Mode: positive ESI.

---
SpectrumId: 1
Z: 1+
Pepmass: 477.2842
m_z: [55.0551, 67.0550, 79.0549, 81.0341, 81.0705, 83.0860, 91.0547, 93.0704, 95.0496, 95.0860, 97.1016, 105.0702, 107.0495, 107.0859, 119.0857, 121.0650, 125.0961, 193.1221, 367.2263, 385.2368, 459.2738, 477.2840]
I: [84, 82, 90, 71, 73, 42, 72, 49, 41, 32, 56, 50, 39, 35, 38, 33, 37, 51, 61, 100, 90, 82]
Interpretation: The ion is C27H41O7+. Energy setting: 27.5.
Peak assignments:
- 477.2840: precursor
- 459.2738: C27H39O6+ (loss of H2O)
- 385.2368: C24H33O4+ (loss of C3H8O3)
- 367.2263: C24H31O3+
- 193.1221: C12H17O2+
- 125.0961: C8H13O+
- 121.0650: C8H9O+
- 119.0857: C9H11+
- 107.0859: C8H11+
- 107.0495: C7H7O+
- 105.0702: C8H9+
- 97.1016: C7H13+
- 95.0860: C7H11+
- 95.0496: C6H7O+
- 93.0704: C7H9+
- 91.0547: C7H7+
- 83.0860: C6H11+
- 81.0705: C6H9+
- 81.0341: C5H5O+
- 79.0549: C6H7+
- 67.0550: C5H7+
- 55.0551: C4H7+

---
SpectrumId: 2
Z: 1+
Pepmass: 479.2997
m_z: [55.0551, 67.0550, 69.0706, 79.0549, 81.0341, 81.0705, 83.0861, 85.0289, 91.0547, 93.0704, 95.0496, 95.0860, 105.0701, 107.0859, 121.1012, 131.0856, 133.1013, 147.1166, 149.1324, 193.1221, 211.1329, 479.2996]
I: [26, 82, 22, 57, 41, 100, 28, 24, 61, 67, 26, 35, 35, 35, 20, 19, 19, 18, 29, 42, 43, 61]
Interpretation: The ion is C27H43O7+. Energy setting: 27.5.
Peak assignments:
- 479.2996: precursor
- 211.1329: C12H19O3+
- 193.1221: C12H17O2+
- 149.1324: C11H17+
- 147.1166: C11H15+
- 133.1013: C10H13+
- 131.0856: C10H11+
- 121.1012: C9H13+
- 107.0859: C8H11+
- 105.0701: C8H9+
- 95.0860: C7H11+
- 95.0496: C6H7O+
- 93.0704: C7H9+
- 91.0547: C7H7+
- 85.0289: C4H5O2+
- 83.0861: C6H11+
- 81.0705: C6H9+
- 81.0341: C5H5O+
- 79.0549: C6H7+
- 69.0706: C5H9+
- 67.0550: C5H7+
- 55.0551: C4H7+

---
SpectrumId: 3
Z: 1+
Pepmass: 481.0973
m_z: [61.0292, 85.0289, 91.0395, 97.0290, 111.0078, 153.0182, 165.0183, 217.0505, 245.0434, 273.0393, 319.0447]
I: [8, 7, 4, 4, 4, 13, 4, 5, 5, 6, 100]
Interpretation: [M+H]+, C21H20O13, O=c1c(OC2OC(CO)C(O)C(O)C2O)c(-c2cc(O)c(O)c(O)c2)oc2cc(O)cc(O)c12, Myricetin-3-O-galactoside [level 2] Stereochemistry is not determined. Energy setting: 27.5.
Peak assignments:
- 319.0447: C15H11O8+
- 273.0393: C14H9O6+
- 217.0505: C12H9O4+
- 165.0183: C8H5O4+
- 153.0182: C7H5O4+
- 111.0078: C5H3O3+
- 97.0290: C5H5O2+
- 91.0395: C3H7O3+
- 85.0289: C4H5O2+
- 61.0292: C2H5O2+

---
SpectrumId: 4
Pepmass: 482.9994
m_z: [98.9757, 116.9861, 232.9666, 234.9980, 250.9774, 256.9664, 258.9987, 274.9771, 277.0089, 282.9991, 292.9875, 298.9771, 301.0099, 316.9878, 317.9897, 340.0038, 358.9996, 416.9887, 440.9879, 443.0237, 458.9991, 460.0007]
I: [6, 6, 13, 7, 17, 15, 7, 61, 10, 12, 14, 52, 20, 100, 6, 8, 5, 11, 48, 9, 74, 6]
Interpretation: No annotation. Energy setting: 27.5.

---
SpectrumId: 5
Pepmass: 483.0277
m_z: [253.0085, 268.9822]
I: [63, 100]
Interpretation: No annotation. Energy setting: 27.5.

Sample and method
Species named by the depositors: Morella rubra
MS platform: Q Exactive
Data set: Reference metabolome of Morella rubra, several tissues, redundant spectra removed
